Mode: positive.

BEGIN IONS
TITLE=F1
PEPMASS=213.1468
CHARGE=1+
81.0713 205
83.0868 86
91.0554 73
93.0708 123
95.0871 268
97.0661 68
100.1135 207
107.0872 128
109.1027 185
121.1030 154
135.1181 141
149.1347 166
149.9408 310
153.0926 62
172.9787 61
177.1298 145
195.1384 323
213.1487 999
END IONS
No annotation. Retention 200 s.

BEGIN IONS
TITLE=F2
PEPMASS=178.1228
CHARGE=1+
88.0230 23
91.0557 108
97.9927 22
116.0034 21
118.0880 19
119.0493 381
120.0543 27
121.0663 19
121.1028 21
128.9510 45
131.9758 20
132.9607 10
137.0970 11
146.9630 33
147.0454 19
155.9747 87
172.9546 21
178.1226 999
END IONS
Composition C11H16NO+; not identified further. Estimated probability 0.99. Retention 186 s.
Peaks:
- 178.1226 = C11H16NO+ precursor
- 119.0493 = C8H7O+

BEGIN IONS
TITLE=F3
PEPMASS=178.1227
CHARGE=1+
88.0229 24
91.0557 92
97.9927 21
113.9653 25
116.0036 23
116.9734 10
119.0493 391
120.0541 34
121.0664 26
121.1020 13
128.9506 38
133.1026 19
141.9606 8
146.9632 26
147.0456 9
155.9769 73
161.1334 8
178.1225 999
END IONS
Composition C11H16NO+; not identified further. Estimated probability 0.99. Retention 192 s.
Peaks:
- 178.1225 = C11H16NO+ precursor
- 119.0493 = C8H7O+

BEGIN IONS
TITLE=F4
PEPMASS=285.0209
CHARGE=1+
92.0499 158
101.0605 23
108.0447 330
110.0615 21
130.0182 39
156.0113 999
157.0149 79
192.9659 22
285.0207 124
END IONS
Putatively Sulfachloropyridazine (C10H9ClN4O2S, [M+H]+): Nc1ccc(S(=O)(=O)Nc2ccc(Cl)nn2)cc1 The spectrum does not separate it from Sulfaclozine (Nc1ccc(S(=O)(=O)Nc2cncc(Cl)n2)cc1). Compound class: Benzenoids / Benzene and substituted derivatives. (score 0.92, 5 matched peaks). Retention 191 s.
Peaks:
- 285.0207 = C10H10ClN4O2S+ precursor
- 156.0113 = C6H6NO2S+
- 108.0447 = C6H6NO+
- 92.0499 = C6H6N+

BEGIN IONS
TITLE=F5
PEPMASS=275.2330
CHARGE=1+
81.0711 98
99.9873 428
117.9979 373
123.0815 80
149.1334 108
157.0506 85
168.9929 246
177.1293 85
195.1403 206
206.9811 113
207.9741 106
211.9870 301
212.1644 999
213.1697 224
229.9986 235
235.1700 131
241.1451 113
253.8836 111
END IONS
No annotation. Retention 206 s.

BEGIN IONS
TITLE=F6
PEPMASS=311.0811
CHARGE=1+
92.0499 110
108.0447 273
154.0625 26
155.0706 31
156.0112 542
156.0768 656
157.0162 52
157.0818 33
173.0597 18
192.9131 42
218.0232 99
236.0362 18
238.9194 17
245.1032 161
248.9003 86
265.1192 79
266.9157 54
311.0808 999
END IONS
[M+H]+ of Sulfadimethoxine (C12H14N4O4S); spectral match. COc1cc(NS(=O)(=O)c2ccc(N)cc2)nc(OC)n1 The isomer Sulfadoxine (COc1ncnc(NS(=O)(=O)c2ccc(N)cc2)c1OC) fits about as well. Class: Benzene and substituted derivatives. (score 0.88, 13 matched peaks). Retention 205 s.
Peaks:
- 311.0808 = C12H15N4O4S+ precursor
- 245.1032 = C12H13N4O2+
- 218.0232 = C6H8N3O4S+
- 156.0768 = C6H10N3O2+
- 156.0112 = C6H6NO2S+
- 155.0706 = C8H11O3+
- 108.0447 = C6H6NO+
- 92.0499 = C6H6N+

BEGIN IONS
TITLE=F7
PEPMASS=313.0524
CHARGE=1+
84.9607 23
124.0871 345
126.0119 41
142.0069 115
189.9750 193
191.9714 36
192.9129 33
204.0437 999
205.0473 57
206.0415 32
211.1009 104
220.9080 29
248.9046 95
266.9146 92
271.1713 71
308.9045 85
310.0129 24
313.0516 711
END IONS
No confident match or formula. Retention 182 s.

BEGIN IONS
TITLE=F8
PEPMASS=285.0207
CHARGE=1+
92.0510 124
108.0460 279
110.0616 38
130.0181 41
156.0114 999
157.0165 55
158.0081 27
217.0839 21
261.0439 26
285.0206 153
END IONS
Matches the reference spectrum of Sulfachloropyridazine. Formula C10H9ClN4O2S, ion [M+H]+, structure Nc1ccc(S(=O)(=O)Nc2ccc(Cl)nn2)cc1. Alternative with the same formula: Sulfaclozine (Nc1ccc(S(=O)(=O)Nc2cncc(Cl)n2)cc1). Belongs to Benzenoids > Benzene and substituted derivatives. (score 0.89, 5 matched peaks). Retention 185 s.
Peaks:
- 285.0206 = C10H10ClN4O2S+ precursor
- 156.0114 = C6H6NO2S+

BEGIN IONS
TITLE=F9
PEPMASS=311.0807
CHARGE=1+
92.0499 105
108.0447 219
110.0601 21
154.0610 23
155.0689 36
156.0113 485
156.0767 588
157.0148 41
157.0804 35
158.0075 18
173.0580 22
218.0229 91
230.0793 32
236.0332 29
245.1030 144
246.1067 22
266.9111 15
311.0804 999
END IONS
Sulfadimethoxine, C12H14N4O4S, [M+H]+, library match (level 2). SMILES COc1cc(NS(=O)(=O)c2ccc(N)cc2)nc(OC)n1 Could also be Sulfadoxine (COc1ncnc(NS(=O)(=O)c2ccc(N)cc2)c1OC). Class: Benzenoids > Benzene and substituted derivatives. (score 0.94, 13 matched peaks). Retention 199 s.
Peaks:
- 311.0804 = C12H15N4O4S+ precursor
- 245.1030 = C12H13N4O2+
- 218.0229 = C6H8N3O4S+
- 156.0767 = C6H10N3O2+
- 156.0113 = C6H6NO2S+
- 154.0610 = C6H8N3O2+
- 110.0601 = C6H8NO+
- 108.0447 = C6H6NO+
- 92.0499 = C6H6N+

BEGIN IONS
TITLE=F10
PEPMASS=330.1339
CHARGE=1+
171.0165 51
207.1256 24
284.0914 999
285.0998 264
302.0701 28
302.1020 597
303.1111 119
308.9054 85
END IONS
Likely formula C18H19NO5 ([M+H]+, ion C18H20NO5+). Estimated probability 0.98. Retention 210 s.
Peaks:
- 303.1111 = C16H17NO5+•
- 302.1020 = C16H16NO5+
- 285.0998 = C16H15NO4+•
- 284.0914 = C16H14NO4+

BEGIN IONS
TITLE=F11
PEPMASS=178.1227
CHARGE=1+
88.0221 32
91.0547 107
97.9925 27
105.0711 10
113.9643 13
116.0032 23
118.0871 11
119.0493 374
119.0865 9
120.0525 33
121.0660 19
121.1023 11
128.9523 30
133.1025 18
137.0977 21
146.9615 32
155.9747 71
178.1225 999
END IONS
Composition C11H16NO+; not identified further. Estimated probability 0.99. Retention 203 s.
Peaks:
- 178.1225 = C11H16NO+ precursor
- 121.0660 = C8H9O+
- 119.0493 = C8H7O+
- 91.0547 = C7H7+

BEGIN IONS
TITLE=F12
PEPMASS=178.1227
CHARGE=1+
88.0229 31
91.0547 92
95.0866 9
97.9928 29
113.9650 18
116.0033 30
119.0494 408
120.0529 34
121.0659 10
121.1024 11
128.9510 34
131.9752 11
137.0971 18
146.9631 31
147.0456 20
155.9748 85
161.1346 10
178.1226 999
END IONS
Composition C11H16NO+; not identified further. Estimated probability 0.99. Retention 210 s.
Peaks:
- 178.1226 = C11H16NO+ precursor
- 137.0971 = C9H13O+
- 119.0494 = C8H7O+
- 91.0547 = C7H7+

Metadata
Instrument: Q Exactive
Preparation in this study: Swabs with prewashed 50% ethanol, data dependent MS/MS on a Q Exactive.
Sample: run type: pooled QC
Dataset: MS Group 4 Person 4.1 through 4.4
